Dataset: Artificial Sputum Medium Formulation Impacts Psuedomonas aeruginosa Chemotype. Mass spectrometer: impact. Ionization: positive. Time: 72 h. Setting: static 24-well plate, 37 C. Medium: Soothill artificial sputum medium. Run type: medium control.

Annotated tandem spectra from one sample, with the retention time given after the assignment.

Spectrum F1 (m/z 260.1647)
85.9468[4]; 86.0971[3] [C5H12N+]; 108.0827[3]; 112.0983[3]; 118.0642[7] [C8H8N+]; 146.0568[6]; 147.0675[4] [C9H9NO+•]; 152.9859[6]; 157.9730[5]; 175.0630[32] [C10H9NO2+•]
176.0746[3]; 176.9866[4]; 188.0731[3]; 260.1635[100] [precursor]
Interpretation: C16H22NO2+; most likely C16H21NO2 as [M+H]+. No structure assigned. Class: Quinolines and derivatives. Estimated probability 0.95. Elutes at 12.9 min.
Structure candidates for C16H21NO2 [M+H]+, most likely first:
0.44 2-heptyl-3-hydroxy-4(1H)-Quinolone, CCCCCCCc1nc2ccccc2c(O)c1O
0.56 other

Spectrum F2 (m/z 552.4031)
86.0965[5] [C5H12N+]; 104.1075[39] [C5H14NO+]; 116.0713[4] [C5H10NO2+]; 125.0012[6]; 149.0957[4] [C10H13O+]; 184.0728[100]; 185.0767[8]; 263.1199[5]; 411.3447[5]; 481.3127[5]
534.3944[5] [C28H57NO6P+ (H2O lost)]; 550.4137[12]; 550.6315[9]; 552.4039[27] [precursor]
Interpretation: Level 3: LPC 20:0 | C28H58NO7P | [M+H]+. Elutes at 8.2 min.

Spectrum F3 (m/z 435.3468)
95.0859[64] [C7H11+]; 133.1008[66] [C10H13+]; 135.1172[80] [C10H15+]; 147.1169[68] [C11H15+]; 149.1325[68] [C11H17+]; 161.1310[54]; 184.0742[60]; 193.1211[50]; 247.2417[80] [C18H31+]; 353.3196[85] [C26H41+ (CH6O4 lost)]
357.3147[63] [C25H41O+ (C2H6O3 lost)]; 381.3145[87] [C27H41O+ (3 H2O lost)]; 399.3255[100] [C27H43O2+ (2 H2O lost)]; 417.3344[51] [C27H45O3+ (H2O lost)]
Interpretation: The ion is best explained as C27H47O4+. Elutes at 8.3 min.

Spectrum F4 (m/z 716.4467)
86.0962[7] [C5H12N+]; 146.9823[25] [C2H5NaO4P+]; 184.0728[54]; 227.1285[5]; 443.2531[4]; 511.3996[5]; 533.3809[100] [C30H54NaO6+]; 534.3849[35]; 535.3912[7]; 577.5199[15]
657.3746[87] [C32H59NaO10P+ (C3H9N lost)]; 658.3777[41]; 659.3843[13]; 716.4471[98] [precursor]
Interpretation: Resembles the [M+Na]+ spectrum of PC 21:1;O2 (m/z 632.3534); the precursor differs by +C6H12. Formula C35H68NO10P, [M+Na]+. The scaffold is a hypothesis. Elutes at 8.1 min.

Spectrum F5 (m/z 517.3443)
251.0458[35] [C12H12O4P+]; 252.0509[6]; 307.1087[73] [C16H20O4P+]; 308.1144[8]; 363.1722[100] [C20H28O4P+]; 364.1753[29]; 419.2309[23]; 420.2370[10]; 475.2952[4] [C28H44O4P+ (C3H6 lost)]
Interpretation: C31H50O4P+; most likely C31H49O4P as [M+H]+. No structure assigned. Class: Organic phosphoric acids and derivatives. Estimated probability 0.94. Elutes at 10.3 min.
Structure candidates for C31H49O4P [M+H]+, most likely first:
0.14 CC(C)OP(=O)(Oc1ccc(C(C)(C)C)cc1C(C)(C)C)Oc1ccc(C(C)(C)C)cc1C(C)(C)C (in silico)
0.06 CCCOP(=O)(Oc1ccc(C(C)(C)C)cc1C(C)(C)C)Oc1ccc(C(C)(C)C)cc1C(C)(C)C (in silico)
0.80 other

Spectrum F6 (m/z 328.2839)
86.0612[14]; 112.1122[26] [C7H14N+]; 114.1282[14] [C7H16N+]; 138.1294[14]; 142.1596[22] [C9H20N+]; 154.1591[35] [C10H20N+]; 156.1385[16] [C9H18NO+]; 156.1756[15] [C10H22N+]; 186.1488[100] [C10H20NO2+]; 198.1852[18] [C12H24NO+]
228.1953[74] [C13H26NO2+]; 229.1983[14]; 326.3784[12]; 328.2836[28] [precursor]
Interpretation: Composition C19H38NO3+; not identified further. Estimated probability 0.91. Elutes at 8.1 min.

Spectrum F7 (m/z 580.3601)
95.0843[4]; 97.1006[5] [C7H13+]; 99.0450[10] [C5H7O2+]; 142.0862[4] [C7H12NO2+]; 155.0098[5] [C3H8O5P+]; 184.0741[21]; 267.2674[7] [C18H35O+]; 341.3066[7] [C21H41O3+]; 395.3155[9] [C24H43O4+]; 439.3414[100] [C26H47O5+]
440.3460[23]; 441.3497[5]
Interpretation: Composition C28H55NO9P+; not identified further. Class: Glycerophospholipids. Estimated probability 0.98. Elutes at 7.7 min.

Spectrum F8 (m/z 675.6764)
97.1014[7] [C7H13+]; 128.1074[5] [C7H14NO+]; 303.3065[8]; 321.3145[18] [C22H41O+]; 322.3183[4]; 338.3413[100] [C22H44NO+]; 339.3444[18]
Interpretation: Composition C44H87N2O2+; not identified further. Class: Fatty Acyls. Estimated probability 0.99. Elutes at 10.0 min.

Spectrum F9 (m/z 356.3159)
84.0499[9]; 86.0620[12]; 111.1171[9] [C8H15+]; 114.1283[10] [C7H16N+]; 128.1442[11] [C8H18N+]; 140.1433[28] [C9H18N+]; 142.1618[19]; 154.1585[21] [C10H20N+]; 209.0808[12]; 214.1806[42] [C12H24NO2+]
215.1826[15]; 228.1964[100] [C13H26NO2+]; 229.1983[11]; 356.3172[13] [precursor]
Interpretation: Composition C21H42NO3+; not identified further. Estimated probability 0.95. Elutes at 9.1 min.

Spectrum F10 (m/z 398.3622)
86.0600[15] [C4H8NO+]; 112.1118[37] [C7H14N+]; 114.1285[29] [C7H16N+]; 156.1391[9] [C9H18NO+]; 168.1365[7]; 186.1488[100] [C10H20NO2+]; 187.1521[11]; 212.2380[9] [C14H30N+]; 224.2378[24] [C15H30N+]; 226.2513[13]
268.2658[10]; 298.2734[64] [C18H36NO2+]; 299.2782[13]; 398.3639[33] [precursor]
Interpretation: Composition C24H48NO3+; not identified further. Estimated probability 0.93. Elutes at 10.2 min.

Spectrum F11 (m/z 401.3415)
95.0859[20] [C7H11+]; 109.1013[17] [C8H13+]; 119.0869[18]; 121.1002[18] [C9H13+]; 123.1168[13] [C9H15+]; 157.1023[21]; 159.1183[16]; 173.1325[13] [C13H17+]; 175.1117[36] [C12H15O+]; 211.1460[14]
229.1582[13] [C16H21O+]; 365.3177[17]; 383.3290[40] [C27H43O+ (H2O lost)]; 401.3415[100] [precursor]
Interpretation: Composition C27H45O2+; not identified further. Class: Steroids and steroid derivatives. Estimated probability 1.00. Elutes at 9.5 min.
Structure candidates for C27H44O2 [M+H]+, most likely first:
0.27 alfacalcidol, C=C1C(=CC=C2CCCC3(C)C2CCC3C(C)CCCC(C)C)CC(O)CC1O
0.15 7-Oxocholesterol, CC(C)CCCC(C)C1CCC2C3C(=O)C=C4CC(O)CCC4(C)C3CCC12C
0.05 CC(C)CCCC(C)C1CCC2C3CCC45OC4C(=O)CCC5(C)C3CCC12C
0.53 other

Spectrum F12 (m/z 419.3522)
95.0853[31] [C7H11+]; 145.1013[28] [C11H13+]; 147.1164[46] [C11H15+]; 157.1021[32] [C12H13+]; 159.1174[72] [C12H15+]; 161.1317[24] [C12H17+]; 173.1324[22] [C13H17+]; 175.1108[26]; 189.1264[24] [C13H17O+]; 211.1476[22] [C16H19+]
271.2399[23]; 365.3199[100] [C27H41+ (3 H2O lost)]; 366.3251[24]; 383.3307[50] [C27H43O+ (2 H2O lost)]
Interpretation: C27H47O3+; most likely C27H46O3 as [M+H]+. No structure assigned. Class: Steroids and steroid derivatives. Estimated probability 0.93. Elutes at 9.8 min.

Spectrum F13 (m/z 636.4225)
109.1021[16] [C8H13+]; 155.1076[15] [C9H15O2+]; 184.0734[12]; 198.1494[5] [C11H20NO2+]; 219.1750[7] [C15H23O+]; 229.1448[5]; 341.3079[5]; 495.4047[100] [C30H55O5+]; 496.4081[31]; 497.4098[9]
618.4166[8]
Interpretation: Composition C32H63NO9P+; not identified further. Class: Glycerophospholipids. Estimated probability 1.00. Elutes at 8.5 min.
